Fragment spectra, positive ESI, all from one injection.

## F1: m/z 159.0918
(56.0500 : 3) [C3H6N+] (58.0656 : 3) (72.0811 : 7) (74.0603 : 4) (86.0602 : 7) (88.0394 : 6) (102.0551 : 9) (113.9639 : 8) (114.0552 : 6) (117.0575 : 3) (118.0653 : 22) [C8H8N+ (C2H3N lost)] (129.0661 : 35) (130.0502 : 6) (130.0655 : 14) [C9H8N+ (CH3N lost)] (131.0819 : 3) (131.9746 : 3) (132.0659 : 21) (132.0811 : 68) [C9H10N+ (HCN lost)] (133.0844 : 8) (140.1073 : 3) (142.0655 : 8) [C10H8N+ (NH3 lost)] (159.0918 : 100) [C10H11N2+ precursor]
Interpretation: The ion is C10H11N2+. RT = 2.7 min

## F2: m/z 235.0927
(56.0500 : 28) [C3H6N+] (82.9451 : 6) (98.9191 : 15) (102.0551 : 100) [C4H8NO2+] (118.0867 : 7) [C5H12NO2+] (130.0503 : 19) [C5H8NO3+] (132.0658 : 27) [C5H10NO3+] (148.9648 : 11) (154.9419 : 9) (158.0192 : 23) (160.0607 : 34) [C6H10NO4+ (C2H5NO2 lost)] (171.0766 : 7) [C7H11N2O3+ (CH2O2 + H2O lost)] (172.9526 : 13) (177.0549 : 9) (189.0873 : 19) [C7H13N2O4+ (CH2O2 lost)] (190.9637 : 7) (192.0072 : 15) (193.9306 : 19) (195.9690 : 7) (211.9412 : 11) (217.0826 : 15) [C8H13N2O5+ (H2O lost)] (235.0927 : 34) [C8H15N2O6+ precursor]
Interpretation: C8H15N2O6+; most likely C8H14N2O6 as [M+H]+. No structure assigned. RT = 0.7 min.
Possible structures for C8H14N2O6 [M+H]+ (probability): Ethylenediaminetriacetic acid, O=C(O)CNCCN(CC(=O)O)CC(=O)O: 0.41; not listed: 0.59

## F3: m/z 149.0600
(79.0544 : 33) [C6H7+ (C3H2O2 lost)] (80.0578 : 3) (91.0543 : 2) (91.8898 : 3) (93.0699 : 6) [C7H9+ (C2O2 lost)] (100.0244 : 8) (103.0544 : 100) [C8H7+ (CH2O2 lost)] (104.0577 : 10) (105.0035 : 2) (105.0700 : 2) (107.0493 : 52) [C7H7O+ (C2H2O lost)] (108.0527 : 4) (110.0087 : 4) (121.0651 : 5) [C8H9O+ (CO lost)] (128.0196 : 18) (131.0495 : 12) [C9H7O+ (H2O lost)] (149.0598 : 6) [C9H9O2+ precursor]
Interpretation: C9H9O2+; most likely C9H8O2 as [M+H]+. No structure assigned. RT = 1.5 min

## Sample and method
Organism: Rattus norvegicus
Mass spectrometer: Q Exactive
Run details: sex: female
Dataset: Nicotine Feeding Response Metabolomics
